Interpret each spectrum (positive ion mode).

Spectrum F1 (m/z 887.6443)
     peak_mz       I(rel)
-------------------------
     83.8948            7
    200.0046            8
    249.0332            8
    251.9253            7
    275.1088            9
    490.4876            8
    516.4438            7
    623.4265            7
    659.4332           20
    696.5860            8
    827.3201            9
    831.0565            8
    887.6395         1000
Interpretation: No confident match or formula. Retention time: 12.9 min.

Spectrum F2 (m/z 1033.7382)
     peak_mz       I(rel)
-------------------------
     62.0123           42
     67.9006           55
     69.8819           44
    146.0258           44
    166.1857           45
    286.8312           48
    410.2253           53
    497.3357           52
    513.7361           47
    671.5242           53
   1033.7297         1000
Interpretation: Not annotated. Retention time: 13.2 min.

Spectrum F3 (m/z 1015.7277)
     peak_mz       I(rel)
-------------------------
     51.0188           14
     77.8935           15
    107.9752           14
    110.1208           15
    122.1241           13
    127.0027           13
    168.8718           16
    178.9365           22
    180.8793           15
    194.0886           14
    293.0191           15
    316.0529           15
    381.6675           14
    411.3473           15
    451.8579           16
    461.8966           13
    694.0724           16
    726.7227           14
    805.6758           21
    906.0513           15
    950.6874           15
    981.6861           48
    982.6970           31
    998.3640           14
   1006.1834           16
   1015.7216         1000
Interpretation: No annotation. Retention time: 13.3 min.

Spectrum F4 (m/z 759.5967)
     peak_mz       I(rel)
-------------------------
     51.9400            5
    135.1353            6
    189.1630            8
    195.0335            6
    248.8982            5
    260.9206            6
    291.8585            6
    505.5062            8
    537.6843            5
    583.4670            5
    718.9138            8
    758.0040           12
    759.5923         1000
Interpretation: Unassigned. Retention time: 13.4 min.

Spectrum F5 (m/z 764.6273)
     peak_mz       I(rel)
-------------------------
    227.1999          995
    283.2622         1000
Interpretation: Unknown. Retention time: 13.7 min.

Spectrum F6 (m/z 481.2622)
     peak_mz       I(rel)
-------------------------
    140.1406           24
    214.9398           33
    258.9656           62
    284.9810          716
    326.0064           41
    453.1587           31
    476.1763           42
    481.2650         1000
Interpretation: Unassigned. Retention time: 14.0 min.

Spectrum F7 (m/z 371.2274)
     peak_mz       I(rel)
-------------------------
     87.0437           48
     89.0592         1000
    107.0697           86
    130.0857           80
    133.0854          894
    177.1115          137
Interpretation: Octaethylene glycol, OCCOCCOCCOCCOCCOCCOCCOCCO or a close isomer (C16H34O9, [M+H]+). Class: Organooxygen compounds. Retention time: 14.1 min.
Chance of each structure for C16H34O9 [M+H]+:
  Octaethylene glycol, OCCOCCOCCOCCOCCOCCOCCOCCO, p=46%
  not listed, p=54%
Assigned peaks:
  87.0437 C4H7O2+
  89.0592 C4H9O2+
  107.0697 C4H11O3+

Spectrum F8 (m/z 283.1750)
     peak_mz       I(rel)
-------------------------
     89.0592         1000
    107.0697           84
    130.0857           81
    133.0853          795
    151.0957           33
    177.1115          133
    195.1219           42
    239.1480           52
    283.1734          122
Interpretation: Neutral formula C12H26O7 ([M+H]+); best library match Hexaethylene glycol, SMILES OCCOCCOCCOCCOCCOCCO. Retention time: 14.1 min.
Assigned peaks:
  89.0592 C4H9O2+ (piece *CCOCCO)
  151.0957 C6H15O4+ (piece *OCCOCCOCCO)
  195.1219 C8H19O5+ (piece *OCCOCCOCCOCCO)
  239.1480 C10H23O6+ (C2H4O lost)
  283.1734 C12H27O7+ precursor

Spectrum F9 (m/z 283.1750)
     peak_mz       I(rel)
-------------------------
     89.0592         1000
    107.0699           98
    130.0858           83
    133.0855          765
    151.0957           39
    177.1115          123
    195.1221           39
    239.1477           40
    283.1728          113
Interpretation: Neutral formula C12H26O7 ([M+H]+); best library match Hexaethylene glycol, SMILES OCCOCCOCCOCCOCCOCCO. Class: Organooxygen compounds. Retention time: 14.1 min.
Assigned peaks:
  89.0592 C4H9O2+ (piece *CCOCCO)
  151.0957 C6H15O4+ (piece *OCCOCCOCCO)
  195.1221 C8H19O5+ (piece *OCCOCCOCCOCCO)
  239.1477 C10H23O6+ (C2H4O lost)
  283.1728 C12H27O7+ precursor

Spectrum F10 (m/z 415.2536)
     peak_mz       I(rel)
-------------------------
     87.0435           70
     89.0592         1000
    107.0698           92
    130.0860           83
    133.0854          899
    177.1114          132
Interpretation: [M+H]+ of C18H38O10. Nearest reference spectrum Nonaethylene glycol, OCCOCCOCCOCCOCCOCCOCCOCCOCCO; the fit is partial, so an isomer is as likely. Class: Organic oxygen compounds > Organooxygen compounds. Retention time: 14.2 min.
Assigned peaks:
  87.0435 C4H7O2+
  89.0592 C4H9O2+
  107.0698 C4H11O3+

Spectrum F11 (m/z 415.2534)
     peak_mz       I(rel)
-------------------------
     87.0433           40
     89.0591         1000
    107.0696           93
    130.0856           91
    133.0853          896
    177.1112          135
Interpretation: Nonaethylene glycol, OCCOCCOCCOCCOCCOCCOCCOCCOCCO or a close isomer (C18H38O10, [M+H]+). Class: Organooxygen compounds. Retention time: 14.2 min.
Chance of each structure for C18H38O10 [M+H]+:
  Nonaethylene glycol, OCCOCCOCCOCCOCCOCCOCCOCCOCCO, p=46%
  not listed, p=54%
Assigned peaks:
  87.0433 C4H7O2+
  89.0591 C4H9O2+
  107.0696 C4H11O3+

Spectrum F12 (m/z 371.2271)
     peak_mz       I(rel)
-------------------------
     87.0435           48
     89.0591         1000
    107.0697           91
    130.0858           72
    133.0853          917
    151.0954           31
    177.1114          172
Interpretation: Octaethylene glycol, OCCOCCOCCOCCOCCOCCOCCOCCO or a close isomer (C16H34O9, [M+H]+). Class: Organooxygen compounds. Retention time: 14.3 min.
Chance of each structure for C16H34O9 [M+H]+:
  Octaethylene glycol, OCCOCCOCCOCCOCCOCCOCCOCCO, p=46%
  not listed, p=54%
Assigned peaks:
  87.0435 C4H7O2+
  89.0591 C4H9O2+
  107.0697 C4H11O3+

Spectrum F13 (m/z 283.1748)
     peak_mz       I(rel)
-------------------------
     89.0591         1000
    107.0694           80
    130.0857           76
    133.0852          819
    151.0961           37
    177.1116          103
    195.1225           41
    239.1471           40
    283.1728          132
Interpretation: Putatively Hexaethylene glycol (C12H26O7, [M+H]+): OCCOCCOCCOCCOCCOCCO. Retention time: 14.3 min.
Assigned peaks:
  89.0591 C4H9O2+ (piece *CCOCCO)
  151.0961 C6H15O4+ (piece *OCCOCCOCCO)
  195.1225 C8H19O5+ (piece *OCCOCCOCCOCCO)
  239.1471 C10H23O6+ (C2H4O lost)
  283.1728 C12H27O7+ precursor

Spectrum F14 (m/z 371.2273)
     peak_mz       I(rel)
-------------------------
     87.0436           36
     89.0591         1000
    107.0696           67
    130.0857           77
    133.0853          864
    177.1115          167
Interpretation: Octaethylene glycol, OCCOCCOCCOCCOCCOCCOCCOCCO or a close isomer (C16H34O9, [M+H]+). Class: Organooxygen compounds. Retention time: 14.3 min.
Chance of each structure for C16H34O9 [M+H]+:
  Octaethylene glycol, OCCOCCOCCOCCOCCOCCOCCOCCO, p=46%
  not listed, p=54%
Assigned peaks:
  89.0591 C4H9O2+
  107.0696 C4H11O3+

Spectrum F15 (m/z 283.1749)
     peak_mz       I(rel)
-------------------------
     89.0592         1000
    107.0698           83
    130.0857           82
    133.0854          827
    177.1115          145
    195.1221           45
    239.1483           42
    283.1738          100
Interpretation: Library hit: Hexaethylene glycol; C12H26O7; [M+H]+; OCCOCCOCCOCCOCCOCCO. Class: Organooxygen compounds. Retention time: 14.3 min.
Assigned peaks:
  89.0592 C4H9O2+ (piece *CCOCCO)
  195.1221 C8H19O5+ (piece *OCCOCCOCCOCCO)
  239.1483 C10H23O6+ (C2H4O lost)
  283.1738 C12H27O7+ precursor

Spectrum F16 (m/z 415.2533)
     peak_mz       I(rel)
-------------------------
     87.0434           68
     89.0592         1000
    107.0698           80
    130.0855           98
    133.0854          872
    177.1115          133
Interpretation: Formula C18H38O10, ion [M+H]+. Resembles Nonaethylene glycol (O(CCOCCOCCOCCO)CCOCCOCCOCCOCCO) but not peak for peak; possibly an isomer. Class: Organic oxygen compounds > Organooxygen compounds. Retention time: 14.4 min.
Assigned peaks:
  87.0434 C4H7O2+
  89.0592 C4H9O2+
  107.0698 C4H11O3+

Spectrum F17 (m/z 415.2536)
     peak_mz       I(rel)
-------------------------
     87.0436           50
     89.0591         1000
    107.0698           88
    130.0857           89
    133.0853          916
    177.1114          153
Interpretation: [M+H]+ of C18H38O10. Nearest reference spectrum Nonaethylene glycol, OCCOCCOCCOCCOCCOCCOCCOCCOCCO; the fit is partial, so an isomer is as likely. Retention time: 14.4 min.
Assigned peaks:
  87.0436 C4H7O2+
  89.0591 C4H9O2+
  107.0698 C4H11O3+

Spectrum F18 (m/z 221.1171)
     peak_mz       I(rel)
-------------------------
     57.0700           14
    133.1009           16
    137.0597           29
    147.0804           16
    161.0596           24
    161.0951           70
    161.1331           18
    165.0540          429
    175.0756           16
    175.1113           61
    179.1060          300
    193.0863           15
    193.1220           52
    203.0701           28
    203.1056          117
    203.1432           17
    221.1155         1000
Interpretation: Ion formula C13H17O3+; adduct and structure open. Retention time: 14.5 min.
Assigned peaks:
  137.0597 C8H9O2+ (C5H8O lost)
  161.0596 C10H9O2+ (C3H8O lost)
  161.0951 C11H13O+ (C2H4O2 lost)
  165.0540 C9H9O3+ (C4H8 lost)
  175.1113 C12H15O+ (CH2O2 lost)
  179.1060 C11H15O2+ (C2H2O lost)
  193.1220 C12H17O2+ (CO lost)
  203.1056 C13H15O2+ (H2O lost)
  221.1155 C13H17O3+ precursor

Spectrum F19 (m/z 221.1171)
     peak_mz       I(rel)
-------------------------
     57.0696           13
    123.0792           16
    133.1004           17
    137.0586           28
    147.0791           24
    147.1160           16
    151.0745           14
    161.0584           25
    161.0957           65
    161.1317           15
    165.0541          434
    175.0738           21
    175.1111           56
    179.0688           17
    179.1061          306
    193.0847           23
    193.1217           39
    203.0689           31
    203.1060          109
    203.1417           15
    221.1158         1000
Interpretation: Ion formula C13H17O3+; adduct and structure open. Retention time: 14.5 min.
Assigned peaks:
  137.0586 C8H9O2+ (C5H8O lost)
  147.0791 C10H11O+ (C3H6O2 lost)
  161.0584 C10H9O2+ (C3H8O lost)
  161.0957 C11H13O+ (C2H4O2 lost)
  165.0541 C9H9O3+ (C4H8 lost)
  175.0738 C11H11O2+ (C2H6O lost)
  175.1111 C12H15O+ (CH2O2 lost)
  179.1061 C11H15O2+ (C2H2O lost)
  193.0847 C11H13O3+ (C2H4 lost)
  193.1217 C12H17O2+ (CO lost)
  203.1060 C13H15O2+ (H2O lost)
  221.1158 C13H17O3+ precursor

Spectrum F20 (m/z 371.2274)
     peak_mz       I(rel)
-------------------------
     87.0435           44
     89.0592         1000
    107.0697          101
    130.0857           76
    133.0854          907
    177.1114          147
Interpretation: Octaethylene glycol, OCCOCCOCCOCCOCCOCCOCCOCCO or a close isomer (C16H34O9, [M+H]+). Class: Organooxygen compounds. Retention time: 14.5 min.
Chance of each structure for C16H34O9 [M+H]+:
  Octaethylene glycol, OCCOCCOCCOCCOCCOCCOCCOCCO, p=46%
  not listed, p=54%
Assigned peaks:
  87.0435 C4H7O2+
  89.0592 C4H9O2+
  107.0697 C4H11O3+

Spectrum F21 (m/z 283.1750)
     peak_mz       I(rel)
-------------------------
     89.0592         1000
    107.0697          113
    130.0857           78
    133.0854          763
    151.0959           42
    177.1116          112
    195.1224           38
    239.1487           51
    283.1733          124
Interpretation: Putatively Hexaethylene glycol (C12H26O7, [M+H]+): OCCOCCOCCOCCOCCOCCO. Retention time: 14.5 min.
Assigned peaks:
  89.0592 C4H9O2+ (piece *CCOCCO)
  151.0959 C6H15O4+ (piece *OCCOCCOCCO)
  195.1224 C8H19O5+ (piece *OCCOCCOCCOCCO)
  239.1487 C10H23O6+ (C2H4O lost)
  283.1733 C12H27O7+ precursor

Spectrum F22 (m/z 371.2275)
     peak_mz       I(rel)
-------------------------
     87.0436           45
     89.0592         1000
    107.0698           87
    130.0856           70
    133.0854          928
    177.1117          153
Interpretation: Octaethylene glycol, OCCOCCOCCOCCOCCOCCOCCOCCO or a close isomer (C16H34O9, [M+H]+). Retention time: 14.6 min.
Chance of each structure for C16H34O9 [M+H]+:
  Octaethylene glycol, OCCOCCOCCOCCOCCOCCOCCOCCO, p=46%
  not listed, p=54%
Assigned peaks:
  87.0436 C4H7O2+
  89.0592 C4H9O2+
  107.0698 C4H11O3+

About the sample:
Source given for the study: environmental samples
MS platform: LTQ Orbitrap Elite
Material: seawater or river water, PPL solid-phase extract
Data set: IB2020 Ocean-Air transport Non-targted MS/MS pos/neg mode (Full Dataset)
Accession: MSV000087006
